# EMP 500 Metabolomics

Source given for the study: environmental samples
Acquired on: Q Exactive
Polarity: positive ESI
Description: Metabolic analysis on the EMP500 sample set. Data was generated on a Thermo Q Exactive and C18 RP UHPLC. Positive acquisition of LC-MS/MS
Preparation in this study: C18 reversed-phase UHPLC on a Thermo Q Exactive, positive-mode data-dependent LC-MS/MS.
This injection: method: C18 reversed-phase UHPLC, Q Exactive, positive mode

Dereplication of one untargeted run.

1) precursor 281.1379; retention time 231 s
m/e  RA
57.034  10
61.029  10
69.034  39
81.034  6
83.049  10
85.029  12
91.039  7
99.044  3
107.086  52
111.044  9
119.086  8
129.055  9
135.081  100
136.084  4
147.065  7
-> Composition C15H21O5+; not identified further.
Ranked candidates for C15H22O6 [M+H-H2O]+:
- Cc1ccc(C2OC(CO)C(O)C(C(O)CO)O2)cc1C, p=0.27
- Cc1ccc(C2OCC(O)C(C(O)C(O)CO)O2)cc1C, p=0.09
- Cc1ccc(C2OCC(O)C(C(O)C(O)CO)O2)c(C)c1, p=0.07
- other, p=0.57
Peak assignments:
- 147.065 C6H11O4+
- 135.081 C9H11O+
- 129.055 C6H9O3+
- 119.086 C9H11+
- 111.044 C6H7O2+
- 107.086 C8H11+
- 91.039 C3H7O3+
- 85.029 C4H5O2+
- 83.049 C5H7O+
- 81.034 C5H5O+
- 69.034 C4H5O+
- 61.029 C2H5O2+
- 57.034 C3H5O+

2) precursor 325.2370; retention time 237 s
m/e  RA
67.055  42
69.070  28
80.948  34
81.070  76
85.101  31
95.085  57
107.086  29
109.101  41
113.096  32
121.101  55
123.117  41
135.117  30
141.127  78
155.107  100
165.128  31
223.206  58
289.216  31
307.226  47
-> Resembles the [M+H-2H2O]+ spectrum of 8-hydroxy-8-(3-octyloxiran-2-yl)octanoic acid (CCCCCCCCC1OC1C(O)CCCCCCC(=O)O, m/z 279.2319); the precursor differs by +CH2O2. That gives C19H33O4+. Treat the relationship as a lead only.
Peak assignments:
- 307.226 C19H31O3+ (loss of H2O)
- 289.216 C19H29O2+ (loss of 2 H2O)
- 155.107 C9H15O2+
- 141.127 C9H17O+
- 135.117 C10H15+
- 123.117 C9H15+
- 121.101 C9H13+
- 109.101 C8H13+
- 107.086 C8H11+
- 95.085 C7H11+
- 85.101 C6H13+
- 81.070 C6H9+
- 69.070 C5H9+
- 67.055 C5H7+

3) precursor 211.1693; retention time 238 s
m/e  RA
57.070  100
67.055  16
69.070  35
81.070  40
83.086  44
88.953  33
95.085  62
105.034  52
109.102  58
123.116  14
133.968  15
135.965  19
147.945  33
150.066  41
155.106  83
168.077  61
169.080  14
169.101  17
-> Composition C13H23O2+; not identified further.
Ranked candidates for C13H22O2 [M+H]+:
- 1,5-Dimethyl-1-vinylhex-4-enyl propionate, C=CC(C)(CCC=C(C)C)OC(=O)CC, p=0.25
- Bornyl propanoate, CCC(=O)OC1CC2CCC1(C)C2(C)C, p=0.13
- ethyl (3E)-4,8-dimethylnona-3,7-dienoate, CCOC(=O)CC=C(C)CCC=C(C)C, p=0.09
- 3,8-dimethylnona-1,7-dien-3-yl acetate, C=CC(C)(CCCC=C(C)C)OC(C)=O (in silico), p=0.03
- other, p=0.50
Peak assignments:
- 155.106 C9H15O2+ (loss of C4H8)
- 123.116 C9H15+ (loss of C4H8O2)
- 109.102 C8H13+
- 95.085 C7H11+
- 83.086 C6H11+
- 81.070 C6H9+
- 69.070 C5H9+
- 67.055 C5H7+
- 57.070 C4H9+

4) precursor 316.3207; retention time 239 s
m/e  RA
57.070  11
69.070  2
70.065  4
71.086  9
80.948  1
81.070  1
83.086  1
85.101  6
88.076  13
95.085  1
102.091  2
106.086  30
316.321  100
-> Composition C19H42NO2+; not identified further.
Peak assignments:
- 316.321 C19H42NO2+ precursor
- 95.085 C7H11+
- 85.101 C6H13+
- 81.070 C6H9+
- 71.086 C5H11+
- 69.070 C5H9+
- 57.070 C4H9+

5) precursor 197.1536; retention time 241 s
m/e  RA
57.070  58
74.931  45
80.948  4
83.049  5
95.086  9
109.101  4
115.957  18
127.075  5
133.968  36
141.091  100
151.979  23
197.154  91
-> Likely formula C12H20O2 ([M+H]+, ion C12H21O2+).
Peak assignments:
- 197.154 C12H21O2+ precursor
- 141.091 C8H13O2+ (loss of C4H8)
- 127.075 C7H11O2+ (loss of C5H10)
- 109.101 C8H13+ (loss of C4H8O2)
- 95.086 C7H11+
- 83.049 C5H7O+
- 57.070 C4H9+
